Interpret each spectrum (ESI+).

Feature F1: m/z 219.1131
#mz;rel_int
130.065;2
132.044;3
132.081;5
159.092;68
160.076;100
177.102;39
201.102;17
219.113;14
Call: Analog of C5:0 Serotonin (CCCCC(=O)NCCc1c[nH]c2ccc(O)cc12); mass difference -42.0470, -C3H6. Formula C12H14N2O2, [M+H]+. Elutes at 233 s.
Peak assignments: 132.044: C8H6NO+ (loss of C4H9NO); 132.081: C9H10N+ (loss of C3H5NO2); 159.092: C10H11N2+ (loss of C2H4O2); 160.076: C10H10NO+ (loss of C2H5NO); 177.102: C10H13N2O+ (loss of C2H2O); 201.102: C12H13N2O+ (loss of H2O); 219.113: precursor

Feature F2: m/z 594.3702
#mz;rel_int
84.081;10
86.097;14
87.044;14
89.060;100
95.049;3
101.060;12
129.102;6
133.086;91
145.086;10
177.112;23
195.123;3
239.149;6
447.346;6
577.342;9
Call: Ion C25H56NO14+, likely [M+NH4]+ of C25H52O14; structure open. Confidence 0.94. Elutes at 252 s.
Possible structures for C25H52O14 [M+NH4]+ (probability): OCCOCCOCCOCCOCCOCCOCC(O)COCCOCCOCCOCCOCCO (in silico): 0.07; OCCOCCOCCOCCOCCOCCOCCOCCOCCOCCOCCOCC(O)CO (in silico): 0.05; COC(O)COCCOCCOCCOCCOCCOCCOCCOCCOCCOCCOCCO: 0.04; OCCOCCOCCOCCOCCOCCOCCOCC(O)COCCOCCOCCOCCO (in silico): 0.03; not listed: 0.81
Peak assignments: 87.044: C4H7O2+; 89.060: C4H9O2+; 101.060: C5H9O2+; 133.086: C6H13O3+; 145.086: C7H13O3+; 177.112: C8H17O4+; 239.149: C10H23O6+; 577.342: C25H53O14+ (loss of NH3)

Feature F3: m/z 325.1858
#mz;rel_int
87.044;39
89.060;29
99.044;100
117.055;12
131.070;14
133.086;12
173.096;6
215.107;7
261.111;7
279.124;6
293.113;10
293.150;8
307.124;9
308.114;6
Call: Ion C14H29O8+, likely [M+H]+ of C14H28O8; structure open. Confidence 0.96. Elutes at 250 s.
Possible structures for C14H28O8 [M+H]+ (probability): COC(=O)CCOCCOCCOCCOCCOCCO: 0.14; not listed: 0.86
Peak assignments: 87.044: C4H7O2+; 89.060: C4H9O2+; 99.044: C5H7O2+; 117.055: C5H9O3+; 131.070: C6H11O3+; 133.086: C6H13O3+; 173.096: C12H13O+

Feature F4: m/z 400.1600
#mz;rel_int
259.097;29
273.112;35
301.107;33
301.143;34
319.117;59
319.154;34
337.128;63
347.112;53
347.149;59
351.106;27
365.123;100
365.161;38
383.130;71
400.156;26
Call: Ion formula C18H26NO9+; adduct and structure open. Confidence 1.00. Elutes at 251 s.
Peak assignments: 259.097: C15H15O4+; 273.112: C16H17O4+; 301.107: C17H17O5+ (loss of CH9NO4); 319.117: C17H19O6+ (loss of CH7NO3); 337.128: C17H21O7+ (loss of CH5NO2); 365.123: C18H21O8+ (loss of H2O + NH3)

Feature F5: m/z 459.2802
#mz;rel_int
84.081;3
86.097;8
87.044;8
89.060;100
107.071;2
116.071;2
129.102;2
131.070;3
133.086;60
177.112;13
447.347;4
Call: decaethylene glycol, OCCOCCOCCOCCOCCOCCOCCOCCOCCOCCO; C20H42O11, [M+H]+. No standard was run. Confidence 0.90. Elutes at 244 s.
Possible structures for C20H42O11 [M+H]+ (probability): decaethylene glycol, OCCOCCOCCOCCOCCOCCOCCOCCOCCOCCO: 0.90; not listed: 0.10
Peak assignments: 87.044: C4H7O2+; 89.060: C4H9O2+ (*CCOCCO); 133.086: C6H13O3+ (*CCOCCOCCO); 177.112: C8H17O4+ (*CCOCCOCCOCCO)

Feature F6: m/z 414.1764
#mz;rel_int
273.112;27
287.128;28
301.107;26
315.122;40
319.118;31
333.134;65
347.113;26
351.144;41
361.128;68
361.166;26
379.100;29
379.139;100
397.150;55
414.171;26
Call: Ion formula C19H28NO9+; adduct and structure open. Confidence 1.00. Elutes at 253 s.
Peak assignments: 273.112: C16H17O4+; 287.128: C17H19O4+; 301.107: C17H17O5+; 315.122: C18H19O5+ (loss of CH9NO4); 319.118: C17H19O6+ (loss of C2H9NO3); 333.134: C18H21O6+ (loss of CH7NO3); 347.113: C18H19O7+ (loss of CH9NO2); 351.144: C18H23O7+ (loss of CH5NO2); 361.128: C19H21O7+ (loss of 2 H2O + NH3); 379.139: C19H23O8+ (loss of H2O + NH3); 397.150: C19H25O9+ (loss of NH3)

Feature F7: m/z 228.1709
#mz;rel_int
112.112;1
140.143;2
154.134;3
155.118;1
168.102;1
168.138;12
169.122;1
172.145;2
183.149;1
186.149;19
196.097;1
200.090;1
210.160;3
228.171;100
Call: Ion C11H22N3O2+, likely [M+H]+ of C11H21N3O2; structure open. Confidence 0.85. Elutes at 234 s.
Peak assignments: 112.112: C7H14N+; 140.143: C9H18N+ (loss of C2H4N2O2); 154.134: C8H16N3+ (loss of C3H6O2); 155.118: C8H15N2O+ (loss of C3H7NO); 168.102: C9H14NO2+ (loss of C2H8N2); 168.138: C10H18NO+ (loss of CH4N2O); 169.122: C10H17O2+ (loss of CH5N3); 172.145: C8H18N3O+ (loss of C3H4O); 183.149: C10H19N2O+ (loss of CH3NO); 186.149: C10H20NO2+ (loss of CH2N2); 210.160: C11H20N3O+ (loss of H2O); 228.171: precursor

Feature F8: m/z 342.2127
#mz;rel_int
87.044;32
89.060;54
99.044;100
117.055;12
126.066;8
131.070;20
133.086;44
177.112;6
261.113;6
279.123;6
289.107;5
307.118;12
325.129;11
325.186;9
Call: Ion C14H32NO8+, likely [M+NH4]+ of C14H28O8; structure open. Confidence 0.96. Elutes at 251 s.
Possible structures for C14H28O8 [M+NH4]+ (probability): COC(=O)CCOCCOCCOCCOCCOCCO: 0.23; not listed: 0.77
Peak assignments: 87.044: C4H7O2+; 89.060: C4H9O2+; 99.044: C5H7O2+; 117.055: C5H9O3+; 131.070: C6H11O3+; 133.086: C6H13O3+; 177.112: C8H17O4+; 325.186: C14H29O8+ (loss of NH3)

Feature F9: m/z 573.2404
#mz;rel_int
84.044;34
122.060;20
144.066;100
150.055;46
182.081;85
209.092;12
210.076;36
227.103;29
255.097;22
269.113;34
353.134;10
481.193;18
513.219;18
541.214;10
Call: Ion formula C24H37N4O12+; adduct and structure open. Confidence 0.91. Elutes at 243 s.
Peak assignments: 84.044: C4H6NO+; 122.060: C7H8NO+; 144.066: C6H10NO3+; 150.055: C8H8NO2+; 182.081: C9H12NO3+; 209.092: C10H13N2O3+; 210.076: C10H12NO4+; 227.103: C10H15N2O4+; 255.097: C11H15N2O5+; 269.113: C12H17N2O5+; 353.134: C16H21N2O7+; 481.193: C21H29N4O9+ (loss of C3H8O3); 513.219: C22H33N4O10+ (loss of C2H4O2); 541.214: C23H33N4O11+ (loss of CH4O)

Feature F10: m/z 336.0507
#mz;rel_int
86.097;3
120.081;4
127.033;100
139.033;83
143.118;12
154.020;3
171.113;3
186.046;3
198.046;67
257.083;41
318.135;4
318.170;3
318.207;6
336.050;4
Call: Not annotated. Elutes at 237 s.

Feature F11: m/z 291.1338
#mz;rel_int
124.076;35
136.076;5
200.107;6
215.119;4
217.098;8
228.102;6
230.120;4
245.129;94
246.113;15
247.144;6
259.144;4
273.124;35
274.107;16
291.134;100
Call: Ion formula C15H19N2O4+; adduct and structure open. Confidence 1.00. Elutes at 237 s.
Peak assignments: 124.076: C7H10NO+; 136.076: C8H10NO+; 200.107: C13H14NO+ (loss of C2H5NO3); 215.119: C13H15N2O+ (loss of C2H4O3); 228.102: C14H14NO2+ (loss of CH5NO2); 245.129: C14H17N2O2+ (loss of CH2O2); 246.113: C14H16NO3+ (loss of CH3NO); 247.144: C14H19N2O2+ (loss of CO2); 273.124: C15H17N2O3+ (loss of H2O); 274.107: C15H16NO4+ (loss of NH3); 291.134: precursor

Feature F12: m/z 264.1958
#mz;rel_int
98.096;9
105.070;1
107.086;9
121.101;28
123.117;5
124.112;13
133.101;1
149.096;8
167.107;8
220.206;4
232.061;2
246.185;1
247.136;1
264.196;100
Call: Ion formula C16H26NO2+; adduct and structure open. Confidence 1.00. Elutes at 243 s.
Peak assignments: 98.096: C6H12N+; 105.070: C8H9+; 107.086: C8H11+; 121.101: C9H13+; 123.117: C9H15+; 124.112: C8H14N+; 133.101: C10H13+; 149.096: C10H13O+; 167.107: C10H15O2+ (loss of C6H11N); 220.206: C15H26N+ (loss of CO2); 246.185: C16H24NO+ (loss of H2O); 264.196: precursor

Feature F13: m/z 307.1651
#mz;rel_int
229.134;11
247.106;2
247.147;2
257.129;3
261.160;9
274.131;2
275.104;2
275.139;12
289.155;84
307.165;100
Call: Ion C16H23N2O4+, likely [M+H]+ of C16H22N2O4; structure open. Confidence 0.91. Elutes at 249 s.
Peak assignments: 229.134: C14H17N2O+ (loss of C2H6O3); 261.160: C15H21N2O2+ (loss of CH2O2); 275.139: C15H19N2O3+ (loss of CH4O); 289.155: C16H21N2O3+ (loss of H2O); 307.165: precursor

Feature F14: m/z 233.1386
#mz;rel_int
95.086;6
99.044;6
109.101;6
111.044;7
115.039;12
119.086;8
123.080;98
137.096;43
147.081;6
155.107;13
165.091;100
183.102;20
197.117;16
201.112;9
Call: Ion C11H21O5+, likely [M+H]+ of C11H20O5; structure open. Confidence 0.95. Elutes at 250 s.
Peak assignments: 95.086: C7H11+; 99.044: C5H7O2+; 109.101: C8H13+; 111.044: C6H7O2+; 115.039: C5H7O3+; 119.086: C9H11+; 123.080: C8H11O+; 137.096: C9H13O+ (loss of C2H8O4); 147.081: C10H11O+ (loss of CH10O4); 155.107: C9H15O2+ (loss of C2H6O3); 165.091: C10H13O2+ (loss of CH8O3); 183.102: C10H15O3+ (loss of CH6O2); 197.117: C11H17O3+ (loss of 2 H2O); 201.112: C10H17O4+ (loss of CH4O)

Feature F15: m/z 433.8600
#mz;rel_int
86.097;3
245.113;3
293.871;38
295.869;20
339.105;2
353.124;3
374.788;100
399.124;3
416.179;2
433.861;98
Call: Unassigned. Elutes at 249 s.

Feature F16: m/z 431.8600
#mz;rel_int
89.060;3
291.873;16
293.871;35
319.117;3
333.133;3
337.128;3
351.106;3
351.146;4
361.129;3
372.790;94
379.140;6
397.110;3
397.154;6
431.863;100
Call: Unassigned. Elutes at 249 s.

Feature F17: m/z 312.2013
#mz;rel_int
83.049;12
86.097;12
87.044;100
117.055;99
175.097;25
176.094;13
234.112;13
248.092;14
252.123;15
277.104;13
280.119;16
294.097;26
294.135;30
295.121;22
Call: Ion C13H30NO7+, likely [M+NH4]+ of C13H26O7; structure open. Confidence 0.92. Elutes at 240 s.
Peak assignments: 83.049: C5H7O+; 87.044: C4H7O2+; 117.055: C5H9O3+

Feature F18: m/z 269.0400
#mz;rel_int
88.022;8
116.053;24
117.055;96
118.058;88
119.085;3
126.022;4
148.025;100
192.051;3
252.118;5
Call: No confident match or formula. Elutes at 241 s.

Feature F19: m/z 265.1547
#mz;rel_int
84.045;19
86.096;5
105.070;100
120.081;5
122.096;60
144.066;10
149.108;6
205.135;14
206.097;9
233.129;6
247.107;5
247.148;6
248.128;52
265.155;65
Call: Ion formula C14H21N2O3+; adduct and structure open. Confidence 1.00. Elutes at 245 s.
Peak assignments: 84.045: C4H6NO+; 86.096: C5H12N+; 105.070: C8H9+; 120.081: C8H10N+; 122.096: C8H12N+; 144.066: C6H10NO3+; 149.108: C9H13N2+; 233.129: C13H17N2O2+ (loss of CH4O); 248.128: C14H18NO3+ (loss of NH3); 265.155: precursor

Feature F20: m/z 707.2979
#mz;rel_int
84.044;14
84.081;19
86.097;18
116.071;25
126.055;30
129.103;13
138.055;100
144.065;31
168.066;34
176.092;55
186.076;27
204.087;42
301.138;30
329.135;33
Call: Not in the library, but it fragments like (NAG)(anNAM)-Ae (CC(=O)NC1C(OC2C3COC(O3)C(NC(C)=O)C2OC(C)C(=O)NC(C)C(=O)NC(CCC(=O)O)C(=O)O)OC(CO)C(O)C1O) offset by +28.0313 = +C2H4. So [M+H]+ of C29H46N4O16. Treat the relationship as a lead only. Elutes at 244 s.
Peak assignments: 84.044: C4H6NO+; 116.071: C5H10NO2+; 126.055: C6H8NO2+; 138.055: C7H8NO2+; 144.065: C6H10NO3+; 168.066: C8H10NO3+; 176.092: C7H14NO4+; 186.076: C8H12NO4+; 204.087: C8H14NO5+; 329.135: C14H21N2O7+

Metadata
Source given for the study: environmental samples
Instrument: Q Exactive
Setting: coral reef, Moorea
Material: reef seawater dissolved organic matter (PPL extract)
Extract: solid-phase extraction (PPL)
Title: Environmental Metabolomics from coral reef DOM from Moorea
